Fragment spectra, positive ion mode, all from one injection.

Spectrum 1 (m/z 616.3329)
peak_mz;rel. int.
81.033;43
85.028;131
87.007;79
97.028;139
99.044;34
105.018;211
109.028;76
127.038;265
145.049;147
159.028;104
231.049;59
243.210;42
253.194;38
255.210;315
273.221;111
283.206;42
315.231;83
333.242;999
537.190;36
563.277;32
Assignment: Likely formula C30H46O12 ([M+NH4]+, ion C30H50NO12+). Class: Prenol lipids. Retention time: 12.5 min.
Peak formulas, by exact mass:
  333.242: C21H33O3+
  315.231: C21H31O2+
  273.221: C19H29O+
  255.210: C19H27+
  243.210: C18H27+
  231.049: C9H11O7+
  159.028: C6H7O5+
  145.049: C6H9O4+
  127.038: C6H7O3+
  109.028: C6H5O2+
  105.018: C3H5O4+
  97.028: C5H5O2+
  87.007: C3H3O3+
  85.028: C4H5O2+
  81.033: C5H5O+

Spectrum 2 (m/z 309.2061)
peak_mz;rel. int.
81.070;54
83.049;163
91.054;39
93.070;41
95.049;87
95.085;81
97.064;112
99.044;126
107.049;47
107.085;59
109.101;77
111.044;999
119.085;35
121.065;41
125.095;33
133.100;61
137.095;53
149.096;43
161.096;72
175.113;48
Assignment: Composition C18H29O4+; not identified further. Retention time: 12.5 min.
Peak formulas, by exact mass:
  161.096: C11H13O+
  149.096: C10H13O+
  137.095: C9H13O+
  133.100: C10H13+
  121.065: C8H9O+
  111.044: C6H7O2+
  109.101: C8H13+
  107.085: C8H11+
  107.049: C7H7O+
  99.044: C5H7O2+
  97.064: C6H9O+
  95.085: C7H11+
  95.049: C6H7O+
  93.070: C7H9+
  83.049: C5H7O+
  81.070: C6H9+

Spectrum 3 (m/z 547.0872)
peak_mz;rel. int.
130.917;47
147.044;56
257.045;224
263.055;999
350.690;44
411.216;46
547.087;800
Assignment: Unknown. Retention time: 12.7 min.

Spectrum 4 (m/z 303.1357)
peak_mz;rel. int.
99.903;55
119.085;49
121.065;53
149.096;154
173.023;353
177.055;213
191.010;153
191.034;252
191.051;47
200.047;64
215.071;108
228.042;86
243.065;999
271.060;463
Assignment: No annotation. Retention time: 12.7 min.

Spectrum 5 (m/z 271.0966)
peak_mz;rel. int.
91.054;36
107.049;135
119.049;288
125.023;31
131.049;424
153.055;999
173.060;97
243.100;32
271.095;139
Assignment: Likely formula C16H14O4 ([M+H]+, ion C16H15O4+). Class: Isoflavonoids. Retention time: 12.7 min.
Peak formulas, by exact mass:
  271.095: C16H15O4+ (precursor)
  173.060: C11H9O2+ (loss of C5H6O2)
  153.055: C8H9O3+
  131.049: C9H7O+
  119.049: C8H7O+
  107.049: C7H7O+

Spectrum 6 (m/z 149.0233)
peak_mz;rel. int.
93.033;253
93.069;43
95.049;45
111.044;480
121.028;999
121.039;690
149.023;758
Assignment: Composition C8H5O3+; not identified further. Retention time: 12.9 min.
Peak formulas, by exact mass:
  149.023: C8H5O3+ (precursor)
  121.028: C7H5O2+ (loss of CO)
  93.033: C6H5O+ (loss of C2O2)

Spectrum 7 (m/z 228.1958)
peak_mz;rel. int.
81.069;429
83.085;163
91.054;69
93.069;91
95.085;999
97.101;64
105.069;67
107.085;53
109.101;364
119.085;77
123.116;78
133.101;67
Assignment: Composition C13H26NO2+; not identified further. Retention time: 12.9 min.
Peak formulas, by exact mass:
  133.101: C10H13+ (loss of C3H13NO2)
  123.116: C9H15+
  119.085: C9H11+
  109.101: C8H13+
  107.085: C8H11+
  105.069: C8H9+
  97.101: C7H13+
  95.085: C7H11+
  93.069: C7H9+
  91.054: C7H7+
  83.085: C6H11+
  81.069: C6H9+

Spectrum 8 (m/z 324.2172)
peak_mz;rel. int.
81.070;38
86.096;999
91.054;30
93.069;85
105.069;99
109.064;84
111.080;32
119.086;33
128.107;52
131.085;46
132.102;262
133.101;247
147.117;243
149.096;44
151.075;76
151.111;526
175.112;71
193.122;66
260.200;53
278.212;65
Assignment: JA-L-Ile, C18H29NO4, [M+H]+, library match (level 2). SMILES CCC=CCC1C(=O)CCC1CC(=O)NC(C(=O)O)C(C)CC Regioisomers cannot be ruled out by MS2. Retention time: 13.0 min.
Peak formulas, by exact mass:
  260.200: C17H26NO+ (loss of CH2O2 + H2O)
  193.122: C12H17O2+
  175.112: C12H15O+
  151.111: C10H15O+
  149.096: C10H13O+
  147.117: C11H15+
  133.101: C10H13+
  132.102: C6H14NO2+
  131.085: C10H11+
  128.107: C7H14NO+
  119.086: C9H11+
  111.080: C7H11O+
  109.064: C7H9O+
  105.069: C8H9+
  93.069: C7H9+
  91.054: C7H7+
  86.096: C5H12N+
  81.070: C6H9+

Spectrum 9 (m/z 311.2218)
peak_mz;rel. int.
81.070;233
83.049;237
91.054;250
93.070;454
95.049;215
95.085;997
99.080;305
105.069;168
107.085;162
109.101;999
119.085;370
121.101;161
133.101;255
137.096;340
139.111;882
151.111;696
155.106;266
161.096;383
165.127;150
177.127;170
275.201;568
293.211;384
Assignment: Composition C18H31O4+; not identified further. Retention time: 13.0 min.
Peak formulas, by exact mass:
  275.201: C18H27O2+ (loss of 2 H2O)
  177.127: C12H17O+
  165.127: C11H17O+
  161.096: C11H13O+
  155.106: C9H15O2+
  151.111: C10H15O+
  139.111: C9H15O+
  137.096: C9H13O+
  133.101: C10H13+
  121.101: C9H13+
  119.085: C9H11+
  109.101: C8H13+
  107.085: C8H11+
  105.069: C8H9+
  99.080: C6H11O+
  95.085: C7H11+
  95.049: C6H7O+
  93.070: C7H9+
  91.054: C7H7+
  83.049: C5H7O+
  81.070: C6H9+

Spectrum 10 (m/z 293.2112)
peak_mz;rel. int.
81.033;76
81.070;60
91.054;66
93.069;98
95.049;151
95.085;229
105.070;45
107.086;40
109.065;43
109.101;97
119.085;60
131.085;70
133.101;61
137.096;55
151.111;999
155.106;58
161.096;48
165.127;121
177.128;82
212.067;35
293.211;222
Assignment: Composition C18H29O3+; not identified further. Retention time: 13.0 min.
Peak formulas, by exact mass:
  293.211: C18H29O3+ (precursor)
  177.128: C12H17O+
  165.127: C11H17O+
  161.096: C11H13O+
  155.106: C9H15O2+
  151.111: C10H15O+
  137.096: C9H13O+
  133.101: C10H13+
  131.085: C10H11+
  119.085: C9H11+
  109.101: C8H13+
  109.065: C7H9O+
  105.070: C8H9+
  95.085: C7H11+
  95.049: C6H7O+
  93.069: C7H9+
  91.054: C7H7+
  81.070: C6H9+
  81.033: C5H5O+

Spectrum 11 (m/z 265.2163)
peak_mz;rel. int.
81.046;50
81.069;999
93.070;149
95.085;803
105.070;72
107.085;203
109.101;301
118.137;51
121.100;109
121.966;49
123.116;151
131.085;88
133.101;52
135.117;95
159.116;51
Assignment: Composition C17H29O2+; not identified further. Retention time: 13.1 min.
Peak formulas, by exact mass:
  135.117: C10H15+
  133.101: C10H13+
  131.085: C10H11+
  123.116: C9H15+
  121.100: C9H13+
  109.101: C8H13+
  107.085: C8H11+
  105.070: C8H9+
  95.085: C7H11+
  93.070: C7H9+
  81.069: C6H9+

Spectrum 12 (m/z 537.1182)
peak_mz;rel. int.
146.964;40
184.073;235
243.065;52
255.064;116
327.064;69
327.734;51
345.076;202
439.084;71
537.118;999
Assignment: No confident match or formula. Retention time: 13.2 min.

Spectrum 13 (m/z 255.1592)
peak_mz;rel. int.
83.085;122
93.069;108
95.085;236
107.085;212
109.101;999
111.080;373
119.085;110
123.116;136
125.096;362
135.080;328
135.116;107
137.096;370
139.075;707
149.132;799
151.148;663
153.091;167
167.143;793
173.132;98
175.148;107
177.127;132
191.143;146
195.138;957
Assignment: Composition C14H23O4+; not identified further. Retention time: 13.5 min.
Peak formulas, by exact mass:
  195.138: C12H19O2+ (loss of C2H4O2)
  191.143: C13H19O+ (loss of CH2O2 + H2O)
  177.127: C12H17O+ (loss of C2H6O3)
  175.148: C13H19+ (loss of CH4O4)
  173.132: C13H17+ (loss of CH6O4)
  167.143: C11H19O+ (loss of C3H4O3)
  153.091: C9H13O2+
  151.148: C11H19+
  149.132: C11H17+
  139.075: C8H11O2+
  137.096: C9H13O+
  135.116: C10H15+
  135.080: C9H11O+
  125.096: C8H13O+
  123.116: C9H15+
  119.085: C9H11+
  111.080: C7H11O+
  109.101: C8H13+
  107.085: C8H11+
  95.085: C7H11+
  93.069: C7H9+
  83.085: C6H11+

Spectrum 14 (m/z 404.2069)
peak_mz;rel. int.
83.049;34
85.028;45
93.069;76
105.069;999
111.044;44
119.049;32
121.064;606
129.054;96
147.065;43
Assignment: Composition C22H30NO6+; not identified further. Retention time: 13.5 min.
Peak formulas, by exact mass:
  147.065: C6H11O4+
  129.054: C6H9O3+
  121.064: C8H9O+
  111.044: C6H7O2+
  105.069: C8H9+
  93.069: C7H9+
  85.028: C4H5O2+

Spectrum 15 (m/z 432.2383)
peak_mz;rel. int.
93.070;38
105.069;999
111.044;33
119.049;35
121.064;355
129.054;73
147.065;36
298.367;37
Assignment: Likely formula C24H30O6 ([M+NH4]+, ion C24H34NO6+). Retention time: 13.6 min.
Peak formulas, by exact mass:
  129.054: C6H9O3+
  121.064: C8H9O+
  105.069: C8H9+

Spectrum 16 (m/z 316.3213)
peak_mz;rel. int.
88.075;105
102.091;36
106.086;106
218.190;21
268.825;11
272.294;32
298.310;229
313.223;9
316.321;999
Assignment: Composition C19H42NO2+; not identified further. Retention time: 13.8 min.
Peak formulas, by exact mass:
  316.321: C19H42NO2+ (precursor)
  298.310: C19H40NO+ (loss of H2O)
  272.294: C17H38NO+ (loss of C2H4O)

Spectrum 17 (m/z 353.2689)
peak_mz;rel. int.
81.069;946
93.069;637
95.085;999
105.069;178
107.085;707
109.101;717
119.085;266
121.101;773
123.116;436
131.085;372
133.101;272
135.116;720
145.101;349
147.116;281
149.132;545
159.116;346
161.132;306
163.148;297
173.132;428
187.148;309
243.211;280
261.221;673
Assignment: [M+H]+ of MG 18:3, C21H36O4. Retention time: 13.8 min.
Peak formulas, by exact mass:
  261.221: C18H29O+ (loss of C3H8O3)
  243.211: C18H27+
  187.148: C14H19+
  173.132: C13H17+
  163.148: C12H19+
  161.132: C12H17+
  159.116: C12H15+
  149.132: C11H17+
  147.116: C11H15+
  145.101: C11H13+
  135.116: C10H15+
  133.101: C10H13+
  131.085: C10H11+
  123.116: C9H15+
  121.101: C9H13+
  119.085: C9H11+
  109.101: C8H13+
  107.085: C8H11+
  105.069: C8H9+
  95.085: C7H11+
  93.069: C7H9+
  81.069: C6H9+

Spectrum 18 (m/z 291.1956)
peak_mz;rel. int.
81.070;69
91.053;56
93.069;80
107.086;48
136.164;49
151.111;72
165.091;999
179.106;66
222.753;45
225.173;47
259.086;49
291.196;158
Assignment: Composition C18H27O3+; not identified further. Retention time: 14.0 min.
Peak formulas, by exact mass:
  291.196: C18H27O3+ (precursor)
  179.106: C11H15O2+
  165.091: C10H13O2+
  151.111: C10H15O+
  107.086: C8H11+
  93.069: C7H9+
  91.053: C7H7+
  81.070: C6H9+

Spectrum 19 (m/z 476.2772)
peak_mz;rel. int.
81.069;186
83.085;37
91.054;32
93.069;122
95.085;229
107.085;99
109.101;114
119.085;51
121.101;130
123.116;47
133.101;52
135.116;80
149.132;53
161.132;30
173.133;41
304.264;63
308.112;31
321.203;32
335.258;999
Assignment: LPE 18:3, C23H42NO7P, [M+H]+; lysophosphatidylethanolamine by its class-specific fragments. Double-bond position and branching are not determined. Retention time: 14.0 min.
Peak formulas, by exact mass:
  335.258: C21H35O3+
  173.133: C13H17+
  149.132: C11H17+
  135.116: C10H15+
  133.101: C10H13+
  123.116: C9H15+
  121.101: C9H13+
  119.085: C9H11+
  109.101: C8H13+
  107.085: C8H11+
  95.085: C7H11+
  93.069: C7H9+
  81.069: C6H9+

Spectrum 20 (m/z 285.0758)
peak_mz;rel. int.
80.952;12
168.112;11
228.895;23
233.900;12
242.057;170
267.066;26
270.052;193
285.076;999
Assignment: Composition C16H13O5+; not identified further. May be an in-source fragment. Retention time: 14.0 min.
Peak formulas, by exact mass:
  285.076: C16H13O5+ (precursor)
  270.052: C15H10O5+•
  242.057: C14H10O4+•

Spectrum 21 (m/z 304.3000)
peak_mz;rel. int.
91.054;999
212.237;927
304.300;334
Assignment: Benzododecinium, CCCCCCCCCCCC[N+](C)(C)Cc1ccccc1 or a close isomer (C21H38N, [M]+). Class: Benzene and substituted derivatives. Retention time: 14.0 min.
Peak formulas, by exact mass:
  304.300: C21H38N+ (precursor)
  212.237: C14H30N+ (loss of C7H8)
  91.054: C7H7+
Chance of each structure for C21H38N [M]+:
  Benzododecinium, CCCCCCCCCCCC[N+](C)(C)Cc1ccccc1, p=0.97
  not listed, p=0.03

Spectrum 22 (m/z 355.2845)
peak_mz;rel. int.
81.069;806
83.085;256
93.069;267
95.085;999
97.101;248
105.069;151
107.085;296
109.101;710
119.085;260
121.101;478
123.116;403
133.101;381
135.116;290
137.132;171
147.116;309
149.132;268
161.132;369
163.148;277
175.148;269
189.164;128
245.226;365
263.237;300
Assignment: Composition C21H39O4+; not identified further. Retention time: 14.5 min.
Peak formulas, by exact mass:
  263.237: C18H31O+ (loss of C3H8O3)
  245.226: C18H29+
  189.164: C14H21+
  175.148: C13H19+
  163.148: C12H19+
  161.132: C12H17+
  149.132: C11H17+
  147.116: C11H15+
  137.132: C10H17+
  135.116: C10H15+
  133.101: C10H13+
  123.116: C9H15+
  121.101: C9H13+
  119.085: C9H11+
  109.101: C8H13+
  107.085: C8H11+
  105.069: C8H9+
  97.101: C7H13+
  95.085: C7H11+
  93.069: C7H9+
  83.085: C6H11+
  81.069: C6H9+

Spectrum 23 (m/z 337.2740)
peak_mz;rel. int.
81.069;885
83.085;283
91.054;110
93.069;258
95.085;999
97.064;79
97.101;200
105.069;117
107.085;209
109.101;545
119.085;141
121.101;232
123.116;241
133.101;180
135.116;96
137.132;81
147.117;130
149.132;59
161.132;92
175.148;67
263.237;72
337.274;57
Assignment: Composition C21H37O3+; not identified further. Retention time: 14.5 min.
Peak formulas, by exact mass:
  337.274: C21H37O3+ (precursor)
  263.237: C18H31O+ (loss of C3H6O2)
  175.148: C13H19+
  161.132: C12H17+
  149.132: C11H17+
  147.117: C11H15+
  137.132: C10H17+
  135.116: C10H15+
  133.101: C10H13+
  123.116: C9H15+
  121.101: C9H13+
  119.085: C9H11+
  109.101: C8H13+
  107.085: C8H11+
  105.069: C8H9+
  97.101: C7H13+
  97.064: C6H9O+
  95.085: C7H11+
  93.069: C7H9+
  91.054: C7H7+
  83.085: C6H11+
  81.069: C6H9+

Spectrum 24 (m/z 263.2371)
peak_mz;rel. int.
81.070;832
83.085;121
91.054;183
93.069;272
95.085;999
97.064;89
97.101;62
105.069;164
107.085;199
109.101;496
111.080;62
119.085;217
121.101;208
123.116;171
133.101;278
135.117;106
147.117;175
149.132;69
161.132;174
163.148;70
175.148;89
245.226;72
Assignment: Composition C18H31O+; not identified further. Class: Fatty Acyls. Retention time: 14.5 min.
Peak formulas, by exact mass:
  245.226: C18H29+ (loss of H2O)
  175.148: C13H19+ (loss of C5H12O)
  163.148: C12H19+
  161.132: C12H17+
  149.132: C11H17+
  147.117: C11H15+
  135.117: C10H15+
  133.101: C10H13+
  123.116: C9H15+
  121.101: C9H13+
  119.085: C9H11+
  111.080: C7H11O+
  109.101: C8H13+
  107.085: C8H11+
  105.069: C8H9+
  97.101: C7H13+
  97.064: C6H9O+
  95.085: C7H11+
  93.069: C7H9+
  91.054: C7H7+
  83.085: C6H11+
  81.070: C6H9+

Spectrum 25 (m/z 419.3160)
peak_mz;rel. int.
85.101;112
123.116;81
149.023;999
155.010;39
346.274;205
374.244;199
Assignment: Likely formula C26H42O4 ([M+H]+, ion C26H43O4+). Class: Benzene and substituted derivatives. Retention time: 14.6 min.
Peak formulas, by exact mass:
  149.023: C8H5O3+
  123.116: C9H15+
  85.101: C6H13+
Chance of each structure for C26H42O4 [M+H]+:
  Diisononyl phthalate, CC(C)CCCCCCOC(=O)c1ccccc1C(=O)OCCCCCCC(C)C, p=0.30
  2-(16-methylheptadecoxycarbonyl)benzoic acid, CC(C)CCCCCCCCCCCCCCCOC(=O)c1ccccc1C(=O)O, p=0.06
  2-octadecoxycarbonylbenzoic acid, CCCCCCCCCCCCCCCCCCOC(=O)c1ccccc1C(=O)O, p=0.06
  Octyl decyl phthalate, CCCCCCCCCCOC(=O)c1ccccc1C(=O)OCCCCCCCC, p=0.06
  Dinonyl phthalate, CCCCCCCCCOC(=O)c1ccccc1C(=O)OCCCCCCCCC, p=0.04
  not listed, p=0.48

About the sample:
Source: Sorghum bicolor
Instrument: Orbitrap Fusion
Preparation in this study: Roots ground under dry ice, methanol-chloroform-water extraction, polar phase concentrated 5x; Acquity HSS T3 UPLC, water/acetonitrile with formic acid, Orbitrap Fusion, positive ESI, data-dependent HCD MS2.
This injection: method: HSS T3 reversed-phase LC, positive ESI, Orbitrap Fusion; material: root; strain: accession PI29
Data set: Sorghum Root Metabolomics
Accession: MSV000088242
